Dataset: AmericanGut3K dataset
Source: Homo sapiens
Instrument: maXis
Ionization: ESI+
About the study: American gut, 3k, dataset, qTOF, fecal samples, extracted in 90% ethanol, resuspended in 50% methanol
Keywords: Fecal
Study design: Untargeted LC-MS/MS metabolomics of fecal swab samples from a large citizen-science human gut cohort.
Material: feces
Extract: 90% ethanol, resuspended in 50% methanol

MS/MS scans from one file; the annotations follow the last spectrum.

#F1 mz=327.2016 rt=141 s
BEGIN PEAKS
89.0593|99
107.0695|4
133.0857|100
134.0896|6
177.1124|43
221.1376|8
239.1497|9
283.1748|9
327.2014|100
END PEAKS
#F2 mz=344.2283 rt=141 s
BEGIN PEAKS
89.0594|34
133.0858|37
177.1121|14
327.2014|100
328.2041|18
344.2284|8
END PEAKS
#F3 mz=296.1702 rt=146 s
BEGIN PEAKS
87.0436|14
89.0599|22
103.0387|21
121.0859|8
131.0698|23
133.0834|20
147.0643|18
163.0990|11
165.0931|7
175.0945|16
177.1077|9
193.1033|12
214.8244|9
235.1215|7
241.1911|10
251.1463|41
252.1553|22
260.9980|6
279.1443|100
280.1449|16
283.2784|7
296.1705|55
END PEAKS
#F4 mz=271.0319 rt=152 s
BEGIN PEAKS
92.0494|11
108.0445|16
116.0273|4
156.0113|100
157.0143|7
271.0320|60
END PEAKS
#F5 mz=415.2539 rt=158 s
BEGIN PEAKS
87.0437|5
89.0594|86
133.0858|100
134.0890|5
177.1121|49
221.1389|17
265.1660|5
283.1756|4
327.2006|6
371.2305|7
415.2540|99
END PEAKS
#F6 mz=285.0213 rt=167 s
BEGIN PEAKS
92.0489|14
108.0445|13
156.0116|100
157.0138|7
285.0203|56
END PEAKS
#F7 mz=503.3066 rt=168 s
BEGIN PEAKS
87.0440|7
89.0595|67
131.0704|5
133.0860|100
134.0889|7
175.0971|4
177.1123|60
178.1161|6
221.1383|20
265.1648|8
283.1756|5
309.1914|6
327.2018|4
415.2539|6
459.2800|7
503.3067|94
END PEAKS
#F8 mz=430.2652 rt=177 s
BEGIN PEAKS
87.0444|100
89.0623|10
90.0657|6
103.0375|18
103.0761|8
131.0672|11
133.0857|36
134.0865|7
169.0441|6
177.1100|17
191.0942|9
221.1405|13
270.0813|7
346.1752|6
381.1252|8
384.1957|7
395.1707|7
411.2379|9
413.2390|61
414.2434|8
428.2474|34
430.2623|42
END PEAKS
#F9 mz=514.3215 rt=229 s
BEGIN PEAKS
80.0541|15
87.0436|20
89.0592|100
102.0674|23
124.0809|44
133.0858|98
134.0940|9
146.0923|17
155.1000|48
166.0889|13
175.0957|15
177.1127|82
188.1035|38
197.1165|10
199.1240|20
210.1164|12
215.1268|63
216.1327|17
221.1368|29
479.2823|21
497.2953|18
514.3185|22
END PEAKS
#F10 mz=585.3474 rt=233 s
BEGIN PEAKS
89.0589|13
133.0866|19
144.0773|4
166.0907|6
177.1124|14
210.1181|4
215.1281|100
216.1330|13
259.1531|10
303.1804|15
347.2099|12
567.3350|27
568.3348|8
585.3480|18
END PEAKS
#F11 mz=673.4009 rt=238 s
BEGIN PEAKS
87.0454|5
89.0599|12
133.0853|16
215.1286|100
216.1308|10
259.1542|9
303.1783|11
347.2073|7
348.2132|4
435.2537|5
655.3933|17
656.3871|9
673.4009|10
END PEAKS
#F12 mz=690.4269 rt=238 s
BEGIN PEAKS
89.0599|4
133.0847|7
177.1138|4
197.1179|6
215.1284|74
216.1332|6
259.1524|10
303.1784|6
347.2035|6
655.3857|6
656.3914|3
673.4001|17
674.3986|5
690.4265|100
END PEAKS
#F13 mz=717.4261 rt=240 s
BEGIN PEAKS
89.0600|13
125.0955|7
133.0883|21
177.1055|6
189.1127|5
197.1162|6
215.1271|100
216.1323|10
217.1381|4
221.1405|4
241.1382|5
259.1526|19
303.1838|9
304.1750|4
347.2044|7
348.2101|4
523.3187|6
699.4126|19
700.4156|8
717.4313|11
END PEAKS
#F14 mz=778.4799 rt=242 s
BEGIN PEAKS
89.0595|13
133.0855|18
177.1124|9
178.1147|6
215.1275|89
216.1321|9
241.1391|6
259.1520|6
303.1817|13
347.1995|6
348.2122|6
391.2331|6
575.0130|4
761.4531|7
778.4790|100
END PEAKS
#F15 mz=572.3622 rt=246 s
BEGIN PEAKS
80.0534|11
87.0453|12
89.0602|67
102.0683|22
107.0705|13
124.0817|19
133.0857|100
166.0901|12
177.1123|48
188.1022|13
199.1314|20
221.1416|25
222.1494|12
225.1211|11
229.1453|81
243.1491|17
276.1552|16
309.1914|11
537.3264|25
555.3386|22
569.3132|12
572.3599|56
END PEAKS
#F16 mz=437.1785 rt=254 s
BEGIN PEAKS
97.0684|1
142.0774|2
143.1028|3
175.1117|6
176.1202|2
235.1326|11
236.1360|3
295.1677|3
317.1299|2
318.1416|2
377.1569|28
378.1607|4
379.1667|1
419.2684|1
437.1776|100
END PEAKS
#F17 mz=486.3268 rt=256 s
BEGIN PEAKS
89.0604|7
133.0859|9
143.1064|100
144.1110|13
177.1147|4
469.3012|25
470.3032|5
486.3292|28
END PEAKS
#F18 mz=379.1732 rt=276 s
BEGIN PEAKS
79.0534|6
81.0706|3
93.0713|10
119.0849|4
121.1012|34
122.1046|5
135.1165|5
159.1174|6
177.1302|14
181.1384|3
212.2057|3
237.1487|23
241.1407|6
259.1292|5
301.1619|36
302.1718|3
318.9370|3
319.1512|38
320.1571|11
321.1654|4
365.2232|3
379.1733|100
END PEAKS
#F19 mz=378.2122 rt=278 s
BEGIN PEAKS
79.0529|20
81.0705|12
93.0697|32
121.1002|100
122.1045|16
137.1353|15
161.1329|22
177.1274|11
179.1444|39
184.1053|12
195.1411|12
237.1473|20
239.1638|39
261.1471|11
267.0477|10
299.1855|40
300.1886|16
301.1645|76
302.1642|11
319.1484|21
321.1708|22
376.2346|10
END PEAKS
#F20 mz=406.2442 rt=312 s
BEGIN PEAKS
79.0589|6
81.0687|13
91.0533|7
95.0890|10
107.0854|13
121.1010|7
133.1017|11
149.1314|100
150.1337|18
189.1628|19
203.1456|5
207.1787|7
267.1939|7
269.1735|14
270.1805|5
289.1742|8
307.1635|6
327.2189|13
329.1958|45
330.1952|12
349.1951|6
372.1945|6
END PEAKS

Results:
F1 (327.2016): The ion is C14H31O8+. Likely class: Organooxygen compounds. (p = 1.00).
Fragment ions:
- 327.2014 = C14H31O8+ precursor
- 283.1748 = C12H27O7+
- 239.1497 = C10H23O6+
- 221.1376 = C10H21O5+
- 107.0695 = C4H11O3+
- 89.0593 = C4H9O2+
F2 (344.2283): heptaethylene glycol, OCCOCCOCCOCCOCCOCCOCCO; C14H30O8, [M+NH4]+. No standard was run. Likely class: Organooxygen compounds.
Candidates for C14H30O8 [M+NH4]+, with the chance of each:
- 97% heptaethylene glycol, OCCOCCOCCOCCOCCOCCOCCO
- 3% other
Fragment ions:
- 344.2284 = C14H34NO8+ precursor
- 327.2014 = C14H31O8+
- 89.0594 = C4H9O2+ from *CCOCCO
F3 (296.1702): C12H26NO7+; most likely C12H22O7 as [M+NH4]+. No structure assigned. (p = 0.93).
Candidates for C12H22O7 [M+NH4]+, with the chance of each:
- 10% O=CCOCCOCCOCCOCCOCC=O
- 9% 1,4,7,10,13,16-hexaoxacyclooctadecan-2-one, O=C1COCCOCCOCCOCCOCCO1
- 81% other
Fragment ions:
- 296.1705 = C12H26NO7+ precursor
- 279.1443 = C12H23O7+
- 163.0990 = C10H13NO+•
- 147.0643 = C6H11O4+
- 131.0698 = C6H11O3+
- 121.0859 = C5H13O3+
- 103.0387 = C4H7O3+
- 89.0599 = C4H9O2+
- 87.0436 = C4H7O2+
F4 (271.0319): Neutral formula C9H10N4O2S2 ([M+H]+); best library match sulfamethizole, SMILES Cc1nnc(NS(=O)(=O)c2ccc(N)cc2)s1.
Fragment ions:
- 271.0320 = C9H11N4O2S2+ precursor
- 156.0113 = C6H6NO2S+ from *S(=O)(=O)c1ccc(N)cc1
- 116.0273 = C3H6N3S+
- 108.0445 = C6H6NO+
- 92.0494 = C6H6N+ from *c1ccc(N)cc1
F5 (415.2539): Putatively Nonaethylene glycol (C18H38O10, [M+H]+): OCCOCCOCCOCCOCCOCCOCCOCCOCCO. Compound class: Organooxygen compounds.
Fragment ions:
- 415.2540 = C18H39O10+ precursor
- 327.2006 = C14H31O8+ from *OCCOCCOCCOCCOCCOCCOCCO
- 283.1756 = C12H27O7+ from *OCCOCCOCCOCCOCCOCCO
- 221.1389 = C10H21O5+ from *CCOCCOCCOCCOCCO
- 89.0594 = C4H9O2+ from *CCOCCO
- 87.0437 = C4H7O2+
F6 (285.0213): Sulfachloropyridazine, Nc1ccc(S(=O)(=O)Nc2ccc(Cl)nn2)cc1; C10H9ClN4O2S, [M+H]+. No standard was run. Likely class: Benzene and substituted derivatives.
Candidates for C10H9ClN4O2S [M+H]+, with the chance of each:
- 91% Sulfachloropyridazine, Nc1ccc(S(=O)(=O)Nc2ccc(Cl)nn2)cc1
- 4% Sulfaclozine, Nc1ccc(S(=O)(=O)Nc2cncc(Cl)n2)cc1
- 5% other
Fragment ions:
- 285.0203 = C10H10ClN4O2S+ precursor
- 156.0116 = C6H6NO2S+ from *S(=O)(=O)c1ccc(N)cc1
- 108.0445 = C6H6NO+
- 92.0489 = C6H6N+ from *c1ccc(N)cc1
F7 (503.3066): Neutral formula C22H46O12 ([M+H]+); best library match undecaethylene glycol, SMILES OCCOCCOCCOCCOCCOCCOCCOCCOCCOCCOCCO. Compound class: Organooxygen compounds.
Fragment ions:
- 503.3067 = C22H47O12+ precursor
- 327.2018 = C14H31O8+ from *OCCOCCOCCOCCOCCOCCOCCO
- 283.1756 = C12H27O7+ from *OCCOCCOCCOCCOCCOCCO
- 265.1648 = C12H25O6+ from *CCOCCOCCOCCOCCOCCO
- 221.1383 = C10H21O5+ from *CCOCCOCCOCCOCCO
- 175.0971 = C8H15O4+
- 131.0704 = C6H11O3+
- 89.0595 = C4H9O2+ from *CCOCCO
- 87.0440 = C4H7O2+
F8 (430.2652): C18H40NO10+; most likely C18H36O10 as [M+NH4]+. No structure assigned.
Candidates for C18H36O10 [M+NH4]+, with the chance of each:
- 20% CC(=O)OCCOCCOCCOCCOCCOCCOCCOCCO (in silico)
- 80% other
Fragment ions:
- 430.2623 = C18H40NO10+ precursor
- 413.2390 = C18H37O10+
- 221.1405 = C13H19NO2+•
- 103.0761 = C5H11O2+
- 87.0444 = C4H7O2+
F9 (514.3215): C23H48NO11+; most likely C23H44O11 as [M+NH4]+. No structure assigned. (p = 0.90).
Candidates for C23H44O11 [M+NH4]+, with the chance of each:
- 18% O=C(O)CCCCCCCC(=O)OCCOCCOCCOCCOCCOCCOCCO (in silico)
- 82% other
Fragment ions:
- 514.3185 = C23H48NO11+ precursor
- 497.2953 = C23H45O11+
- 479.2823 = C23H43O10+
- 221.1368 = C10H21O5+
- 215.1268 = C11H19O4+
- 197.1165 = C11H17O3+
- 175.0957 = C8H15O4+
- 89.0592 = C4H9O2+
- 87.0436 = C4H7O2+
F10 (585.3474): C27H53O13+; most likely C27H52O13 as [M+H]+. No structure assigned. (p = 0.93).
Candidates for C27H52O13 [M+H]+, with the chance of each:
- 17% O=C(O)CCCCCCCC(=O)OCCOCCOCCOCCOCCOCCOCCOCCOCCO (in silico)
- 4% O=C(CCCCCCCC(=O)OCCOCCOCCOCCOCCO)OCCOCCOCCOCCO (in silico)
- 79% other
Fragment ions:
- 585.3480 = C27H53O13+ precursor
- 567.3350 = C27H51O12+
- 303.1804 = C15H27O6+
- 259.1531 = C13H23O5+
- 215.1281 = C11H19O4+
- 89.0589 = C4H9O2+
F11 (673.4009): C31H61O15+; most likely C31H60O15 as [M+H]+. No structure assigned. (p = 0.96).
Candidates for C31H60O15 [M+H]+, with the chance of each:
- 22% O=C(O)CCCCCCCC(=O)OCCOCCOCCOCCOCCOCCOCCOCCOCCOCCOCCO (in silico)
- 78% other
Fragment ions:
- 673.4009 = C31H61O15+ precursor
- 347.2073 = C17H31O7+
- 303.1783 = C15H27O6+
- 259.1542 = C13H23O5+
- 215.1286 = C11H19O4+
- 89.0599 = C4H9O2+
F12 (690.4269): C31H64NO15+; most likely C31H60O15 as [M+NH4]+. No structure assigned. (p = 0.93).
Candidates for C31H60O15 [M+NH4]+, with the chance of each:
- 19% O=C(O)CCCCCCCC(=O)OCCOCCOCCOCCOCCOCCOCCOCCOCCOCCOCCO (in silico)
- 81% other
Fragment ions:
- 690.4265 = C31H64NO15+ precursor
- 674.3986 = C30H60NO15+
- 673.4001 = C31H61O15+
- 655.3857 = C31H59O14+
- 347.2035 = C17H31O7+
- 303.1784 = C15H27O6+
- 259.1524 = C13H23O5+
- 215.1284 = C11H19O4+
- 197.1179 = C11H17O3+
- 89.0599 = C4H9O2+
F13 (717.4261): C33H65O16+; most likely C33H64O16 as [M+H]+. No structure assigned.
Candidates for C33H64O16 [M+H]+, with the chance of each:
- 21% O=C(O)CCCCCCCC(=O)OCCOCCOCCOCCOCCOCCOCCOCCOCCOCCOCCOCCO (in silico)
- 79% other
Fragment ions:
- 717.4313 = C33H65O16+ precursor
- 699.4126 = C33H63O15+
- 347.2044 = C17H31O7+
- 259.1526 = C13H23O5+
- 215.1271 = C11H19O4+
- 197.1162 = C11H17O3+
- 189.1127 = C9H17O4+
- 125.0955 = C8H13O+
- 89.0600 = C4H9O2+
F14 (778.4799): C35H72NO17+; most likely C35H68O17 as [M+NH4]+. No structure assigned. (p = 0.93).
Candidates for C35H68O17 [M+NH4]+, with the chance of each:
- 20% O=C(O)CCCCCCCC(=O)OCCOCCOCCOCCOCCOCCOCCOCCOCCOCCOCCOCCOCCO (in silico)
- 80% other
Fragment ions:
- 778.4790 = C35H72NO17+ precursor
- 761.4531 = C35H69O17+
- 391.2331 = C19H35O8+
- 347.1995 = C24H27O2+
- 303.1817 = C18H25NO3+•
- 259.1520 = C13H23O5+
- 215.1275 = C11H19O4+
- 89.0595 = C4H9O2+
F15 (572.3622): The ion is C26H54NO12+.
Fragment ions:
- 572.3599 = C26H54NO12+ precursor
- 555.3386 = C26H51O12+
- 537.3264 = C26H49O11+
- 309.1914 = C14H29O7+
- 229.1453 = C15H19NO+•
- 222.1494 = C13H20NO2+
- 221.1416 = C13H19NO2+•
- 199.1314 = C11H19O3+
- 107.0705 = C4H11O3+
- 89.0602 = C4H9O2+
F16 (437.1785): C20H30NaO9+; most likely C20H30O9 as [M+Na]+. No structure assigned. Likely class: Carboxylic acids and derivatives. (p = 0.94).
Candidates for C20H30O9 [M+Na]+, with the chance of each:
- 11% C=C(CCOC(C)=O)CC1CC(OC(C)=O)C(OC(C)=O)C(CCOC(C)=O)O1
- 9% CC(=O)OC(C)CC(CC(CC1CC2CC(CC(=O)O2)O1)OC(C)=O)OC(C)=O (in silico)
- 5% CC(=O)OC(C)CC(CC(CC1CC(OC(C)=O)C=CO1)OC(C)=O)OC(C)=O (in silico)
- 4% C=CC(CC(COC(C)=O)OC(C)=O)OC(C=C)CC(COC(C)=O)OC(C)=O
- 71% other
Fragment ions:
- 437.1776 = C20H30NaO9+ precursor
- 377.1569 = C18H26NaO7+
- 295.1677 = C18H24NaO2+
- 235.1326 = C14H19O3+
- 175.1117 = C12H15O+
F17 (486.3268): C22H48NO10+; most likely C22H44O10 as [M+NH4]+. No structure assigned.
Candidates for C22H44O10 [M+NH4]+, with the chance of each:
- 45% CCCCCC(=O)OCCOCCOCCOCCOCCOCCOCCOCCO
- 55% other
Fragment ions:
- 486.3292 = C22H48NO10+ precursor
- 469.3012 = C22H45O10+
- 143.1064 = C8H15O2+
- 89.0604 = C4H9O2+
F18 (379.1732): C18H28NaO7+; most likely C18H28O7 as [M+Na]+. No structure assigned.
Fragment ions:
- 379.1733 = C18H28NaO7+ precursor
- 321.1654 = C16H26NaO5+
- 319.1512 = C16H24NaO5+
- 259.1292 = C14H20NaO3+
- 241.1407 = C11H22NaO4+
- 237.1487 = C14H21O3+
- 159.1174 = C12H15+
- 135.1165 = C10H15+
- 121.1012 = C9H13+
- 119.0849 = C9H11+
- 81.0706 = C6H9+
- 79.0534 = C6H7+
F19 (378.2122): C17H32NO8+; most likely C17H28O8 as [M+NH4]+. No structure assigned. Likely class: Carboxylic acids and derivatives.
Candidates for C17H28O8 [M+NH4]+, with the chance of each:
- 14% [5-acetyloxy-3,3-bis(2-acetyloxyethyl)pentyl] acetate, CC(=O)OCCC(CCOC(C)=O)(CCOC(C)=O)CCOC(C)=O
- 11% 4,6,8-triacetyloxynonan-2-yl acetate, CC(=O)OC(C)CC(CC(CC(C)OC(C)=O)OC(C)=O)OC(C)=O
- 6% [(2R,3R,4R,5S)-3,4,5-triacetyloxynonan-2-yl] acetate, CCCCC(OC(C)=O)C(OC(C)=O)C(OC(C)=O)C(C)OC(C)=O
- 3% CC(=O)OCC(CCCCCC(COC(C)=O)OC(C)=O)OC(C)=O (in silico)
- 66% other
Fragment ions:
- 301.1645 = C15H25O6+
- 299.1855 = C16H27O5+
- 261.1471 = C16H21O3+
- 239.1638 = C14H23O3+
- 237.1473 = C14H21O3+
- 177.1274 = C12H17O+
- 161.1329 = C12H17+
- 121.1002 = C9H13+
- 93.0697 = C7H9+
- 81.0705 = C6H9+
F20 (406.2442): C19H36NO8+; most likely C19H32O8 as [M+NH4]+. No structure assigned. Likely class: Carboxylic acids and derivatives.
Fragment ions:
- 329.1958 = C17H29O6+
- 269.1735 = C15H25O4+
- 267.1939 = C16H27O3+
- 189.1628 = C14H21+
- 149.1314 = C11H17+
- 121.1010 = C9H13+
- 107.0854 = C8H11+
- 91.0533 = C7H7+
- 81.0687 = C6H9+
